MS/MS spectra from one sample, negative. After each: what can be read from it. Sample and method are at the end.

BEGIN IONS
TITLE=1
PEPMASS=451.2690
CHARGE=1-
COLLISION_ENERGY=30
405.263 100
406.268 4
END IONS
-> The ion is C25H39O7-. Class: Steroids and steroid derivatives. Confidence 1.00. RT 265 s.
Assigned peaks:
  m/z 405.263 C24H37O5- (CH2O2 lost)

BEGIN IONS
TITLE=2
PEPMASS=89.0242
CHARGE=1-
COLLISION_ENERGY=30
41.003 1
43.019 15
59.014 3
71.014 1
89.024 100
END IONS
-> The ion is C3H5O3-. Confidence 1.00. RT 265 s.
Assigned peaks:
  m/z 89.024 C3H5O3- precursor
  m/z 71.014 C3H3O2- (H2O lost)
  m/z 59.014 C2H3O2- (CH2O lost)
  m/z 43.019 C2H3O- (CH2O2 lost)
  m/z 41.003 C2HO- (CH4O2 lost)

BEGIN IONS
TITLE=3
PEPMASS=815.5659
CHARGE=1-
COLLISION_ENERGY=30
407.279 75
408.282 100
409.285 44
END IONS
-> The ion is C48H79O10-. Class: Steroids and steroid derivatives. Confidence 0.91. RT 265 s.
Assigned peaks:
  m/z 408.282 C31H36-•
  m/z 407.279 C24H39O5-

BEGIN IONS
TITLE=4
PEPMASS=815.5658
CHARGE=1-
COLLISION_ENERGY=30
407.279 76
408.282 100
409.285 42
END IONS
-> The ion is C48H79O10-. Class: Steroids and steroid derivatives. Confidence 0.91. RT 266 s.
Assigned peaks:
  m/z 408.282 C31H36-•
  m/z 407.279 C24H39O5-

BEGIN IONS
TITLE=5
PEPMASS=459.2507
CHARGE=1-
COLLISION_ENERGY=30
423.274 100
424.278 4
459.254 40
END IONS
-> C24H40ClO6-; most likely C24H40O6 as [M+Cl]-. No structure assigned. Class: Steroids and steroid derivatives. Confidence 0.94. RT 268 s.
Assigned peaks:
  m/z 459.254 C24H40ClO6- precursor
  m/z 423.274 C24H39O6- (HCl lost)
Candidates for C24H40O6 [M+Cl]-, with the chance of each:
  CC(CCC(=O)O)C1CCC2C3C(O)C(O)C4CC(O)CCC4(C)C3CC(O)C12C: 0.30
  CC(C(O)CC(=O)O)C1CCC2C3C(O)CC4CC(O)CCC4(C)C3CC(O)C12C: 0.16
  1beta-Hydroxycholic acid, CC(CCC(=O)O)C1CCC2C3C(O)CC4CC(O)CC(O)C4(C)C3CC(O)C12C: 0.03
  other: 0.51

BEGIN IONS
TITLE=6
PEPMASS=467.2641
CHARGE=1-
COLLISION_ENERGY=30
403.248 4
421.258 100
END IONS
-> The ion is C25H39O8-. Class: Steroids and steroid derivatives. Confidence 1.00. RT 268 s.
Assigned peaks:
  m/z 421.258 C24H37O6- (CH2O2 lost)
  m/z 403.248 C24H35O5- (CH2O2 + H2O lost)

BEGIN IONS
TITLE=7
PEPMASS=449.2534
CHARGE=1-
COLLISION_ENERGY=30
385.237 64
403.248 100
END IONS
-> The ion is C25H37O7-. Class: Steroids and steroid derivatives. Confidence 0.99. RT 269 s.
Assigned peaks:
  m/z 403.248 C24H35O5- (CH2O2 lost)
  m/z 385.237 C24H33O4- (CH2O2 + H2O lost)

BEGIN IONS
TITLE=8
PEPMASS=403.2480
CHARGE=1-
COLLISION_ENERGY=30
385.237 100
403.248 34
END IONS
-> C24H35O5-; most likely C24H36O5 as [M-H]-. No structure assigned. Confidence 0.96. RT 269 s.
Assigned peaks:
  m/z 403.248 C24H35O5- precursor
  m/z 385.237 C24H33O4- (H2O lost)

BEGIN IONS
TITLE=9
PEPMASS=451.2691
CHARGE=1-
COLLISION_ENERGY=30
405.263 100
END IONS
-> The ion is C25H39O7-. Class: Steroids and steroid derivatives. Confidence 1.00. RT 269 s.
Assigned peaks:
  m/z 405.263 C24H37O5- (CH2O2 lost)

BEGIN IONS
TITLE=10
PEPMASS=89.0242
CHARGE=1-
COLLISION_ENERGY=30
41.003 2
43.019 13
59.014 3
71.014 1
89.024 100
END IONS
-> The ion is C3H5O3-. Confidence 1.00. RT 269 s.
Assigned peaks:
  m/z 89.024 C3H5O3- precursor
  m/z 71.014 C3H3O2- (H2O lost)
  m/z 59.014 C2H3O2- (CH2O lost)
  m/z 43.019 C2H3O- (CH2O2 lost)
  m/z 41.003 C2HO- (CH4O2 lost)

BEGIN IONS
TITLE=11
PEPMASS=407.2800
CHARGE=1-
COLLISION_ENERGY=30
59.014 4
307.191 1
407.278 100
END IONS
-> The ion is C24H39O5-. May be an in-source fragment. Confidence 1.00. RT 270 s.
Assigned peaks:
  m/z 407.278 C24H39O5- precursor
  m/z 307.191 C18H27O4-
  m/z 59.014 C2H3O2-

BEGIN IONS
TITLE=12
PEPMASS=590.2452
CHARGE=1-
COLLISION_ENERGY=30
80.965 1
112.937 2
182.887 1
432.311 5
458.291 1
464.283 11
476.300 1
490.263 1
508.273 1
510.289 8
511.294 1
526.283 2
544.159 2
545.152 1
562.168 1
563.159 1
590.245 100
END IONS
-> C27H44NO9S2-; most likely C27H45NO9S2 as [M-H]-. No structure assigned. Class: Steroids and steroid derivatives. Confidence 0.92. RT 270 s.
Assigned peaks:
  m/z 590.245 C27H44NO9S2- precursor
  m/z 526.283 C27H44NO7S- (O2S lost)
  m/z 510.289 C27H44NO6S- (SO3 lost)
  m/z 508.273 C27H42NO6S- (H2O3S lost)
  m/z 490.263 C27H40NO5S- (H4O4S lost)
  m/z 476.300 C27H42NO6-
  m/z 464.283 C26H42NO4S-
  m/z 432.311 C26H42NO4-
  m/z 112.937 HO3S2-
  m/z 80.965 HO3S-
Candidates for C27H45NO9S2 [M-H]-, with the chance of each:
  CC(CCC(=O)O)C1CCC2C3C(O)CC4CC(NC(CSS(=O)(=O)O)C(=O)O)CCC4(C)C3CC(O)C12C (in silico): 0.09
  CC(CCC(=O)NC(CSS(=O)(=O)O)C(=O)O)C1CCC2C3C(O)CC4CC(O)CCC4(C)C3CC(O)C12C (in silico): 0.04
  other: 0.87

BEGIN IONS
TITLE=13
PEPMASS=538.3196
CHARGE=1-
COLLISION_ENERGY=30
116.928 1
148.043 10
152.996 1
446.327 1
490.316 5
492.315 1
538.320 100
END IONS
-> The ion is C29H48NO6S-. Confidence 0.98. RT 271 s.
Assigned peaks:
  m/z 538.320 C29H48NO6S- precursor
  m/z 492.315 C28H46NO4S- (CH2O2 lost)
  m/z 490.316 C28H44NO6- (CH4S lost)
  m/z 446.327 C27H44NO4- (C2H4O2S lost)
  m/z 148.043 C5H10NO2S-

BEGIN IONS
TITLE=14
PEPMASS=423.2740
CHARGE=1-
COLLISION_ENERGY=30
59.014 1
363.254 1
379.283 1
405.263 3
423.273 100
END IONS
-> The ion is C24H39O6-. Confidence 1.00. RT 271 s.
Assigned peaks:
  m/z 423.273 C24H39O6- precursor
  m/z 405.263 C24H37O5- (H2O lost)
  m/z 363.254 C22H35O4- (C2H4O2 lost)
  m/z 59.014 C2H3O2-

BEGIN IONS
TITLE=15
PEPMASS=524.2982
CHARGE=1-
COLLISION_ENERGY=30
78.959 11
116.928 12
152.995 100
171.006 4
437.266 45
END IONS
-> [M-H]- of LPS 18:0, C24H48NO9P; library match, given at the level the spectrum supports. Compound class: lysophosphatidylserine. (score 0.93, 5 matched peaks). RT 271 s.
Assigned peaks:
  m/z 437.266 C21H42O7P- (C3H5NO2 lost)
  m/z 171.006 C3H8O6P-
  m/z 152.995 C3H6O5P-
  m/z 78.959 O3P-

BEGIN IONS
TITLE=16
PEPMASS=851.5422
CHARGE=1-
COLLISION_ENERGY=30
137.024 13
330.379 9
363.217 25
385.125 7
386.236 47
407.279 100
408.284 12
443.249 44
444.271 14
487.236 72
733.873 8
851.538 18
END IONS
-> The ion is C48H80ClO10-. Another ion of the same compound would help confirm this. Confidence 0.96. RT 272 s.
Assigned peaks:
  m/z 851.538 C48H80ClO10- precursor
  m/z 444.271 C23H40O8-•
  m/z 443.249 C31H36Cl-
  m/z 407.279 C24H39O5-
  m/z 385.125 C15H26ClO9-
  m/z 363.217 C21H31O5-
  m/z 137.024 C7H5O3-

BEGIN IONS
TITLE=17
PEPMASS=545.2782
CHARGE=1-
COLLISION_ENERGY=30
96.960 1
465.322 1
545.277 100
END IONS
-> The ion is C27H45O9S-. Class: Steroids and steroid derivatives. Confidence 0.98. RT 272 s.
Assigned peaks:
  m/z 545.277 C27H45O9S- precursor
  m/z 465.322 C27H45O6- (SO3 lost)
  m/z 96.960 HO4S-

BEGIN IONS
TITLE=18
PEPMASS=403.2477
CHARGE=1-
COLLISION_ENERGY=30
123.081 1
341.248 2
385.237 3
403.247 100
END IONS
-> C24H35O5-; most likely C24H36O5 as [M-H]-. No structure assigned. Confidence 0.98. RT 273 s.
Assigned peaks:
  m/z 403.247 C24H35O5- precursor
  m/z 385.237 C24H33O4- (H2O lost)
  m/z 341.248 C23H33O2- (CH2O3 lost)
  m/z 123.081 C8H11O-
Candidates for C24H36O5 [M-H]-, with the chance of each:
  7alpha,12alpha-dihydroxy-3-oxochol-4-en-24-oate, CC(CCC(=O)O)C1CCC2C3C(O)CC4=CC(=O)CCC4(C)C3CC(O)C12C: 0.10
  C=C1C(=CC=C2CCCC3(C)C2CCC3C(C)CC(O)C(=O)O)CC(O)CC1O: 0.10
  3alpha,11-Dihydroxy-12-oxo-5beta-chol-9(11)-en-24-oic Acid, CC(CCC(=O)O)C1CCC2C3CCC4CC(O)CCC4(C)C3=C(O)C(=O)C12C: 0.08
  CC(CCC(=O)O)C1CC(=O)C2=C3CCC4CC(O)CCC4(C)C3CC(O)C21C: 0.07
  3alpha-Hydroxy-1,7-dioxo-5beta-cholan-24-oic Acid, CC(CCC(=O)O)C1CCC2C3C(=O)CC4CC(O)CC(=O)C4(C)C3CCC12C: 0.05
  other: 0.60

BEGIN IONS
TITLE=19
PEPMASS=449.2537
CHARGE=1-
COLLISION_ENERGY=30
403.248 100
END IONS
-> The ion is C25H37O7-. Class: Steroids and steroid derivatives. Confidence 0.98. RT 273 s.
Assigned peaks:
  m/z 403.248 C24H35O5- (CH2O2 lost)

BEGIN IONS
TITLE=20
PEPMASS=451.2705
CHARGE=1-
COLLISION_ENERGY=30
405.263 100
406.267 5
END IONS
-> The ion is C25H39O7-. Class: Steroids and steroid derivatives. Confidence 1.00. RT 274 s.
Assigned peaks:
  m/z 405.263 C24H37O5- (CH2O2 lost)

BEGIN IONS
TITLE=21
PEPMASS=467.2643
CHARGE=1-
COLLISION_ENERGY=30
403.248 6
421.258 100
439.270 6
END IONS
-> The ion is C25H39O8-. Class: Steroids and steroid derivatives. Confidence 1.00. RT 274 s.
Assigned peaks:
  m/z 439.270 C24H39O7- (CO lost)
  m/z 421.258 C24H37O6- (CH2O2 lost)
  m/z 403.248 C24H35O5- (CH2O2 + H2O lost)

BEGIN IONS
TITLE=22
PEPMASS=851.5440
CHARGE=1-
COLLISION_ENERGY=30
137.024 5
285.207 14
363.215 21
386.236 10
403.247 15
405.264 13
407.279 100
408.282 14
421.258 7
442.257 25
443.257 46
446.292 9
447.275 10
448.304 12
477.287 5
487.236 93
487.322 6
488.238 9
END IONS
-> The ion is C48H80ClO10-. Another ion of the same compound would help confirm this. Confidence 0.96. RT 274 s.
Assigned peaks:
  m/z 447.275 C26H39O6-
  m/z 442.257 C23H38O8-•
  m/z 421.258 C24H37O6-
  m/z 407.279 C24H39O5-
  m/z 405.264 C24H37O5-
  m/z 285.207 C16H29O4-
  m/z 137.024 C7H5O3-

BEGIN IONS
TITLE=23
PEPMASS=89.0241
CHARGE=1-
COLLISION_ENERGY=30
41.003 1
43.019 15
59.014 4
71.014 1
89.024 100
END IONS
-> The ion is C3H5O3-. Confidence 1.00. RT 275 s.
Assigned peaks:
  m/z 89.024 C3H5O3- precursor
  m/z 71.014 C3H3O2- (H2O lost)
  m/z 59.014 C2H3O2- (CH2O lost)
  m/z 43.019 C2H3O- (CH2O2 lost)
  m/z 41.003 C2HO- (CH4O2 lost)

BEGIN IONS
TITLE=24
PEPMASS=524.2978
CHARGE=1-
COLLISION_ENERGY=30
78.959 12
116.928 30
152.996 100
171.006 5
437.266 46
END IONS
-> Lipid LPS 18:0 (C24H48NO9P, [M-H]-), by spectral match. Compound class: lysophosphatidylserine. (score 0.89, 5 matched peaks). RT 276 s.
Assigned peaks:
  m/z 437.266 C21H42O7P- (C3H5NO2 lost)
  m/z 171.006 C3H8O6P-
  m/z 152.996 C3H6O5P-
  m/z 78.959 O3P-

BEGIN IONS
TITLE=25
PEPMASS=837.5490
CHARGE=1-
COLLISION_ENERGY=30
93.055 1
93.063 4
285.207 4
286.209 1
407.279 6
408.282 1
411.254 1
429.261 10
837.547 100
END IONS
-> The ion is C48H78NaO10-. Another ion of the same compound would help confirm this. Confidence 0.96. RT 276 s.
Assigned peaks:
  m/z 837.547 C48H78NaO10- precursor
  m/z 429.261 C24H38NaO5-
  m/z 411.254 C26H35O4-
  m/z 407.279 C24H39O5-
  m/z 285.207 C16H29O4-
  m/z 93.055 C3H9O3-

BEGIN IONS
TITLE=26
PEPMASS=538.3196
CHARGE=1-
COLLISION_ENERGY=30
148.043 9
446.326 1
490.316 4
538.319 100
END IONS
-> The ion is C29H48NO6S-. Class: Steroids and steroid derivatives. Confidence 0.98. RT 276 s.
Assigned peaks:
  m/z 538.319 C29H48NO6S- precursor
  m/z 490.316 C28H44NO6- (CH4S lost)
  m/z 446.326 C27H44NO4- (C2H4O2S lost)
  m/z 148.043 C5H10NO2S-

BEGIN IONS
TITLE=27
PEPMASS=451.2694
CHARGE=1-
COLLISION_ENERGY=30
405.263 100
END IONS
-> The ion is C25H39O7-. Class: Steroids and steroid derivatives. Confidence 1.00. RT 278 s.
Assigned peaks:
  m/z 405.263 C24H37O5- (CH2O2 lost)

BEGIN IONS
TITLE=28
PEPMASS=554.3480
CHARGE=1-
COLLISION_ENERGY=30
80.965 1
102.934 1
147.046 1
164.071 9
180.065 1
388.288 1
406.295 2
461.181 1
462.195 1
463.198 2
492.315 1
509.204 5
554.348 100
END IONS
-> The ion is C33H48NO6-. Class: Steroids and steroid derivatives. Confidence 1.00. RT 278 s.
Assigned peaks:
  m/z 554.348 C33H48NO6- precursor
  m/z 406.295 C24H40NO4-
  m/z 164.071 C9H10NO2-
  m/z 147.046 C9H7O2-

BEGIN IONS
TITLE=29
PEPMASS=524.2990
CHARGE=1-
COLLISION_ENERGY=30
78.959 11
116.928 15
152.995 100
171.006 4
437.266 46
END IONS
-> [M-H]- of LPS 18:0, C24H48NO9P; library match, given at the level the spectrum supports. Compound class: lysophosphatidylserine. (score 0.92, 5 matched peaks). RT 278 s.
Assigned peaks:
  m/z 437.266 C21H42O7P- (C3H5NO2 lost)
  m/z 171.006 C3H8O6P-
  m/z 152.995 C3H6O5P-
  m/z 78.959 O3P-

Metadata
Organism or sample type: Mus musculus
Acquired on: Thermo Orbitrap Exploris 120
Study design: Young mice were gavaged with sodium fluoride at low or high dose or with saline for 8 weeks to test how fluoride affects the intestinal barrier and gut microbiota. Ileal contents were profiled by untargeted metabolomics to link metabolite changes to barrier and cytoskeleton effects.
Extract: 80% methanol-water
Dose: 12 mg/kg
Strain: C57BL/6J
Treatment: sodium fluoride (gavage)
Time: 8 weeks
Material: ileal contents
Dataset: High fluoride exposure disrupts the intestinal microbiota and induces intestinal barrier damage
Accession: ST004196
